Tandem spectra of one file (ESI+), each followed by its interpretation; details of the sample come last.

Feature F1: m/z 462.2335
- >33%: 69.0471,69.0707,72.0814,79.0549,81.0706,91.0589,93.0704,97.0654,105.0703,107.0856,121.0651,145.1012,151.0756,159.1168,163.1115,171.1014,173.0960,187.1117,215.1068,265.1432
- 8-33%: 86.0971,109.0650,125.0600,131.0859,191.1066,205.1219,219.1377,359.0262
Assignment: Composition C21H36NO10+; not identified further. Energy setting: 27.5.
Peak assignments: 69.0707 C5H9+; 79.0549 C6H7+; 81.0706 C6H9+; 93.0704 C7H9+; 97.0654 C6H9O+; 105.0703 C8H9+; 107.0856 C8H11+; 109.0650 C7H9O+; 121.0651 C8H9O+; 125.0600 C7H9O2+; 131.0859 C10H11+; 145.1012 C11H13+; 151.0756 C9H11O2+; 159.1168 C12H15+; 163.1115 C11H15O+; 171.1014 C9H15O3+; 173.0960 C12H13O+; 187.1117 C13H15O+; 191.1066 C12H15O2+; 205.1219 C13H17O2+; 215.1068 C14H15O2+; 219.1377 C14H19O2+; 265.1432 C15H21O4+

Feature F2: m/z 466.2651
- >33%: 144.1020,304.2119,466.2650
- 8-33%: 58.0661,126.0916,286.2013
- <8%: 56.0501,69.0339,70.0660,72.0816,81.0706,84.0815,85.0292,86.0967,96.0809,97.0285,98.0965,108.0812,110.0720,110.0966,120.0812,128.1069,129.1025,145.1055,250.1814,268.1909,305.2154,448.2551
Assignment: Tentative composition C21H40NO10+. Energy setting: 27.5.
Peak assignments: 58.0661 C3H8N+; 72.0816 C4H10N+; 84.0815 C5H10N+; 108.0812 C7H10N+; 126.0916 C7H12NO+; 144.1020 C7H14NO2+; 268.1909 C15H26NO3+; 286.2013 C15H28NO4+; 304.2119 C15H30NO5+; 466.2650 C21H40NO10+ precursor

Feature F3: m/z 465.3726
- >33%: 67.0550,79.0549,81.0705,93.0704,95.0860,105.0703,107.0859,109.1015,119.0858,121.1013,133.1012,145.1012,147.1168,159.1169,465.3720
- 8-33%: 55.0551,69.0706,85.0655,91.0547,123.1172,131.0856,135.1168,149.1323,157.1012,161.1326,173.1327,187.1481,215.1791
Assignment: Composition C32H49O2+; not identified further. Likely class: Prenol lipids. Energy setting: 27.5.
Peak assignments: 55.0551 C4H7+; 67.0550 C5H7+; 69.0706 C5H9+; 79.0549 C6H7+; 81.0705 C6H9+; 85.0655 C5H9O+; 91.0547 C7H7+; 93.0704 C7H9+; 95.0860 C7H11+; 105.0703 C8H9+; 107.0859 C8H11+; 109.1015 C8H13+; 119.0858 C9H11+; 121.1013 C9H13+; 123.1172 C9H15+; 131.0856 C10H11+; 133.1012 C10H13+; 135.1168 C10H15+; 145.1012 C11H13+; 147.1168 C11H15+; 149.1323 C11H17+; 157.1012 C12H13+; 159.1169 C12H15+; 161.1326 C12H17+; 173.1327 C13H17+; 187.1481 C14H19+; 215.1791 C16H23+; 465.3720 C32H49O2+ precursor

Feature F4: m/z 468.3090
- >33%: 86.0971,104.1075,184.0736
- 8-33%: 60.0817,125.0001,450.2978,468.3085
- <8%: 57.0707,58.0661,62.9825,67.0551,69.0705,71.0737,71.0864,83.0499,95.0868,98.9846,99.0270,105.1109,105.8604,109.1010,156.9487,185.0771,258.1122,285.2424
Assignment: LPC 14:0, C22H46NO7P, [M+H]+; lysophosphatidylcholine by its class-specific fragments. Energy setting: 27.5.
Peak assignments: 60.0817 C3H10N+; 86.0971 C5H12N+; 98.9846 H4O4P+; 104.1075 C5H14NO+; 125.0001 C2H6O4P+; 184.0736 C5H15NO4P+; 450.2978 C22H45NO6P+ (H2O lost); 468.3085 C22H47NO7P+ precursor

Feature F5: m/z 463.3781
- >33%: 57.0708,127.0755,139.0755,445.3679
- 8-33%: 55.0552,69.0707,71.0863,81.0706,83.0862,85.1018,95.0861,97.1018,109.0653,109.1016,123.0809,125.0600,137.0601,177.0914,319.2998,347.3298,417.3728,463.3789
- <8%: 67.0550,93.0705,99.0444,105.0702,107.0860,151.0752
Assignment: Composition C29H51O4+; not identified further. Energy setting: 27.5.
Peak assignments: 55.0552 C4H7+; 57.0708 C4H9+; 67.0550 C5H7+; 69.0707 C5H9+; 71.0863 C5H11+; 81.0706 C6H9+; 83.0862 C6H11+; 85.1018 C6H13+; 93.0705 C7H9+; 95.0861 C7H11+; 97.1018 C7H13+; 99.0444 C5H7O2+; 105.0702 C8H9+; 107.0860 C8H11+; 109.0653 C7H9O+; 109.1016 C8H13+; 123.0809 C8H11O+; 125.0600 C7H9O2+; 127.0755 C7H11O2+; 137.0601 C8H9O2+; 139.0755 C8H11O2+; 151.0752 C9H11O2+; 177.0914 C11H13O2+; 319.2998 C22H39O+; 417.3728 C28H49O2+ (CH2O2 lost); 445.3679 C29H49O3+ (H2O lost); 463.3789 C29H51O4+ precursor

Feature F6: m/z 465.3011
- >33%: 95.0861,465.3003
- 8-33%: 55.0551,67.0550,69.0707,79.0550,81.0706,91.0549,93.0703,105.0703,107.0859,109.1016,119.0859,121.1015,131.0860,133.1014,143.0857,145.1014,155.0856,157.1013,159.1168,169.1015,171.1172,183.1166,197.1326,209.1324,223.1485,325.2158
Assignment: Composition C30H41O4+; not identified further. Energy setting: 27.5.
Peak assignments: 55.0551 C4H7+; 67.0550 C5H7+; 69.0707 C5H9+; 79.0550 C6H7+; 81.0706 C6H9+; 91.0549 C7H7+; 93.0703 C7H9+; 95.0861 C7H11+; 105.0703 C8H9+; 107.0859 C8H11+; 109.1016 C8H13+; 119.0859 C9H11+; 121.1015 C9H13+; 131.0860 C10H11+; 133.1014 C10H13+; 143.0857 C11H11+; 145.1014 C11H13+; 155.0856 C12H11+; 157.1013 C12H13+; 159.1168 C12H15+; 169.1015 C13H13+; 171.1172 C13H15+; 183.1166 C14H15+; 197.1326 C15H17+; 209.1324 C16H17+; 223.1485 C17H19+; 465.3003 C30H41O4+ precursor

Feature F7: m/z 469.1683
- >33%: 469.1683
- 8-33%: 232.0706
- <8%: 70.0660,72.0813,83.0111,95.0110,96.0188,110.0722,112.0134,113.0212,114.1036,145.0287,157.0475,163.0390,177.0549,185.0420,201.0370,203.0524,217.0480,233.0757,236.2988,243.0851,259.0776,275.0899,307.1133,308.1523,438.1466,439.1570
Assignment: Not annotated. Energy setting: 27.5.

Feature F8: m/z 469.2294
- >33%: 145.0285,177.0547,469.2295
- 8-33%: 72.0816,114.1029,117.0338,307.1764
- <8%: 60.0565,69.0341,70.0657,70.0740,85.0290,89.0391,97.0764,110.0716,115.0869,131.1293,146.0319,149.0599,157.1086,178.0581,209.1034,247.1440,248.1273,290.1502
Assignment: Likely formula C21H32N4O8 ([M+H]+, ion C21H33N4O8+). Likely class: Cinnamic acids and derivatives. Energy setting: 27.5.
Possible structures for C21H32N4O8 [M+H]+ (probability): COc1cc(C=CC(=O)NCCCCN=C(N)N)ccc1OC1OC(CO)C(O)C(O)C1O (in silico), p=0.16; not listed, p=0.84
Peak assignments: 72.0816 C4H10N+; 114.1029 C5H12N3+; 117.0338 C8H5O+; 131.1293 C5H15N4+; 145.0285 C9H5O2+; 149.0599 C9H9O2+; 177.0547 C10H9O3+; 290.1502 C15H20N3O3+; 469.2295 C21H33N4O8+ precursor

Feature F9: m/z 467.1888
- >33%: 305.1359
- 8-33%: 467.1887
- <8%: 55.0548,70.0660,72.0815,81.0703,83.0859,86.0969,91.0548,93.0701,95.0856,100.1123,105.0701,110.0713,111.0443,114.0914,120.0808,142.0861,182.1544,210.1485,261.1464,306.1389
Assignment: Likely formula C21H32O10 ([M+Na]+, ion C21H32NaO10+). Energy setting: 27.5.
Peak assignments: 261.1464 C14H22NaO3+; 305.1359 C15H22NaO5+; 467.1887 C21H32NaO10+ precursor

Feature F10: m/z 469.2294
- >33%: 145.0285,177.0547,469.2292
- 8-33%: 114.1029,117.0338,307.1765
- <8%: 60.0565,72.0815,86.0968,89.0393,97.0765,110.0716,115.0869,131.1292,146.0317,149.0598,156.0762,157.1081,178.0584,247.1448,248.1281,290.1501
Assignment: Likely formula C21H32N4O8 ([M+H]+, ion C21H33N4O8+). Likely class: Cinnamic acids and derivatives. Energy setting: 27.5.
Possible structures for C21H32N4O8 [M+H]+ (probability): COc1cc(C=CC(=O)NCCCCN=C(N)N)ccc1OC1OC(CO)C(O)C(O)C1O (in silico), p=0.16; not listed, p=0.84
Peak assignments: 72.0815 C4H10N+; 114.1029 C5H12N3+; 117.0338 C8H5O+; 145.0285 C9H5O2+; 149.0598 C9H9O2+; 177.0547 C10H9O3+; 248.1281 C14H18NO3+; 290.1501 C15H20N3O3+; 307.1765 C15H23N4O3+; 469.2292 C21H33N4O8+ precursor

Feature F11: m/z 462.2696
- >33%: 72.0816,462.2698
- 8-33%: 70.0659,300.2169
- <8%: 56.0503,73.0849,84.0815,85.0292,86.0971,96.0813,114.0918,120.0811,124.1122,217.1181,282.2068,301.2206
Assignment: Not annotated. Energy setting: 27.5.

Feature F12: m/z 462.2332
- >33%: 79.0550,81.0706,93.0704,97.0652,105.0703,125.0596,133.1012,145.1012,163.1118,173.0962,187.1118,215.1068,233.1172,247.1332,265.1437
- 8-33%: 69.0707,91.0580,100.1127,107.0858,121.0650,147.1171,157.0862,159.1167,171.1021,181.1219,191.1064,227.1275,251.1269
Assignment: Composition C21H36NO10+; not identified further. Energy setting: 27.5.
Peak assignments: 69.0707 C5H9+; 79.0550 C6H7+; 81.0706 C6H9+; 93.0704 C7H9+; 97.0652 C6H9O+; 105.0703 C8H9+; 107.0858 C8H11+; 121.0650 C8H9O+; 125.0596 C7H9O2+; 133.1012 C10H13+; 145.1012 C11H13+; 147.1171 C11H15+; 157.0862 C8H13O3+; 159.1167 C12H15+; 163.1118 C11H15O+; 171.1021 C9H15O3+; 173.0962 C12H13O+; 181.1219 C11H17O2+; 187.1118 C13H15O+; 191.1064 C12H15O2+; 215.1068 C14H15O2+; 227.1275 C12H19O4+; 233.1172 C14H17O3+; 247.1332 C15H19O3+; 265.1437 C15H21O4+

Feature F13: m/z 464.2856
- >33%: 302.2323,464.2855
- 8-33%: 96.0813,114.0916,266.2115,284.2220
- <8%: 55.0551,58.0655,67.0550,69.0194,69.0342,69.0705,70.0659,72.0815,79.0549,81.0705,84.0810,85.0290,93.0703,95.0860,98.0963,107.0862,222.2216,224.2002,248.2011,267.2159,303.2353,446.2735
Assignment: Likely formula C22H41NO9 ([M+H]+, ion C22H42NO9+). Energy setting: 27.5.
Peak assignments: 67.0550 C5H7+; 70.0659 C4H8N+; 72.0815 C4H10N+; 81.0705 C6H9+; 85.0290 C4H5O2+; 95.0860 C7H11+; 96.0813 C6H10N+; 114.0916 C6H12NO+; 222.2216 C15H28N+; 248.2011 C16H26NO+; 266.2115 C16H28NO2+; 284.2220 C16H30NO3+; 302.2323 C16H32NO4+; 464.2855 C22H42NO9+ precursor

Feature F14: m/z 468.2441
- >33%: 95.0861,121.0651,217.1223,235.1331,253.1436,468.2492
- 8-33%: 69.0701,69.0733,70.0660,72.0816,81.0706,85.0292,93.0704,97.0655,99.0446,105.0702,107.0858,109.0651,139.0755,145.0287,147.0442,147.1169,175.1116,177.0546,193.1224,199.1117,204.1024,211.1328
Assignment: Likely formula C20H34O11 ([M+NH4]+, ion C20H38NO11+). Energy setting: 27.5.
Peak assignments: 69.0701 C5H9+; 81.0706 C6H9+; 85.0292 C4H5O2+; 93.0704 C7H9+; 95.0861 C7H11+; 97.0655 C6H9O+; 99.0446 C5H7O2+; 105.0702 C8H9+; 107.0858 C8H11+; 109.0651 C7H9O+; 121.0651 C8H9O+; 139.0755 C8H11O2+; 145.0287 C9H5O2+; 147.0442 C9H7O2+; 147.1169 C11H15+; 175.1116 C12H15O+; 177.0546 C10H9O3+; 193.1224 C12H17O2+; 199.1117 C14H15O+; 204.1024 C12H14NO2+; 211.1328 C12H19O3+; 217.1223 C14H17O2+; 235.1331 C14H19O3+; 253.1436 C14H21O4+; 468.2492 C20H38NO11+ precursor

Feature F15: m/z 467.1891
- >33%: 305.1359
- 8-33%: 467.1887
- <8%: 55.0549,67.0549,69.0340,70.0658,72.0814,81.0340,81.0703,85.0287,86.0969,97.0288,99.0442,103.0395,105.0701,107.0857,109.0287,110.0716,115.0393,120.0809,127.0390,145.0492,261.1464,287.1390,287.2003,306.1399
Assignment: Likely formula C21H32O10 ([M+Na]+, ion C21H32NaO10+). Energy setting: 27.5.
Peak assignments: 305.1359 C15H22NaO5+; 467.1887 C21H32NaO10+ precursor

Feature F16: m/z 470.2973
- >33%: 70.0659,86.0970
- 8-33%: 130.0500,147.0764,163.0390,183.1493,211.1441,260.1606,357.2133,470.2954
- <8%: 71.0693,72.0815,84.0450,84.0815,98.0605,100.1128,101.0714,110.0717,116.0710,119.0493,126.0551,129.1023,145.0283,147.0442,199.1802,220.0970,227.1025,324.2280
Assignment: Likely formula C22H39N5O6 ([M+H]+, ion C22H40N5O6+). Likely class: Polypeptides. Energy setting: 27.5.
Peak assignments: 70.0659 C4H8N+; 72.0815 C4H10N+; 84.0450 C4H6NO+; 84.0815 C5H10N+; 86.0970 C5H12N+; 98.0605 C5H8NO+; 129.1023 C6H13N2O+; 130.0500 C5H8NO3+; 147.0442 C9H7O2+; 147.0764 C5H11N2O3+; 163.0390 C9H7O3+; 183.1493 C10H19N2O+; 211.1441 C11H19N2O2+; 220.0970 C12H14NO3+; 260.1606 C11H22N3O4+; 324.2280 C17H30N3O3+; 357.2133 C16H29N4O5+; 470.2954 C22H40N5O6+ precursor

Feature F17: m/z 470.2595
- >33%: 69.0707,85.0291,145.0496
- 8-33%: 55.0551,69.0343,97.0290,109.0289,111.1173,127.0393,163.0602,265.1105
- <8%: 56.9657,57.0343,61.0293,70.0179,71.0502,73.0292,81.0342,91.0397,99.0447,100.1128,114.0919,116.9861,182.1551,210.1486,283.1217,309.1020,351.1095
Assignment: Likely formula C20H36O11 ([M+NH4]+, ion C20H40NO11+). Likely class: Fatty Acyls. Energy setting: 27.5.
Peak assignments: 55.0551 C4H7+; 61.0293 C2H5O2+; 69.0343 C4H5O+; 69.0707 C5H9+; 81.0342 C5H5O+; 85.0291 C4H5O2+; 91.0397 C3H7O3+; 97.0290 C5H5O2+; 109.0289 C6H5O2+; 111.1173 C8H15+; 127.0393 C6H7O3+; 145.0496 C6H9O4+; 163.0602 C6H11O5+

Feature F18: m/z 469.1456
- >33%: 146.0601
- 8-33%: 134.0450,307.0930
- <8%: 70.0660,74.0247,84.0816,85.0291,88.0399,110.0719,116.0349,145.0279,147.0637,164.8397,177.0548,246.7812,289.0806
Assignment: Unknown. Energy setting: 27.5.

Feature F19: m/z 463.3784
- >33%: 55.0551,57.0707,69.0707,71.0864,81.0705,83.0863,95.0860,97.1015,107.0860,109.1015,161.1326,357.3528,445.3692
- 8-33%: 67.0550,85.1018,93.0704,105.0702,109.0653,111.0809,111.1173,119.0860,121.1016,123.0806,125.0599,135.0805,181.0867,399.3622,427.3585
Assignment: Composition C29H51O4+; not identified further. Energy setting: 27.5.
Possible structures for C29H50O4 [M+H]+ (probability): Alpha-Tocospiro A, CC(=O)C1(O)C(C)=C(C)C(=O)C12CCC(C)(CCCC(C)CCCC(C)CCCC(C)C)O2, p=0.11; CC1=C2CCC(C)(CCCC(C)CCCC(C)CCCC(C)C)OC23OC3(C)C(C)(O)C1=O, p=0.07; CC1=C(CCC(C)(O)CCCC(C)CCCC(C)CCCC(C)C)C(=O)C2(C)OC2(C)C1=O, p=0.04; CC1=C(C)C(=O)C2(CCC(C)(O)CCCC(C)CCCC(C)CCCC(C)C)OC2(C)C1=O, p=0.04; not listed, p=0.74
Peak assignments: 55.0551 C4H7+; 57.0707 C4H9+; 67.0550 C5H7+; 69.0707 C5H9+; 71.0864 C5H11+; 81.0705 C6H9+; 83.0863 C6H11+; 85.1018 C6H13+; 93.0704 C7H9+; 95.0860 C7H11+; 97.1015 C7H13+; 105.0702 C8H9+; 107.0860 C8H11+; 109.0653 C7H9O+; 109.1015 C8H13+; 111.0809 C7H11O+; 111.1173 C8H15+; 119.0860 C9H11+; 121.1016 C9H13+; 123.0806 C8H11O+; 125.0599 C7H9O2+; 135.0805 C9H11O+; 161.1326 C12H17+; 181.0867 C10H13O3+; 357.3528 C26H45+; 399.3622 C28H47O+ (CH2O2 + H2O lost); 427.3585 C29H47O2+ (2 H2O lost); 445.3692 C29H49O3+ (H2O lost)

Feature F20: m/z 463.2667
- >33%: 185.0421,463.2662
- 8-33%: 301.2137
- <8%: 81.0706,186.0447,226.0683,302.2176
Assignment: Likely formula C24H40O7 ([M+Na]+, ion C24H40NaO7+). Energy setting: 27.5.
Peak assignments: 185.0421 C6H10NaO5+; 301.2137 C18H30NaO2+; 463.2662 C24H40NaO7+ precursor
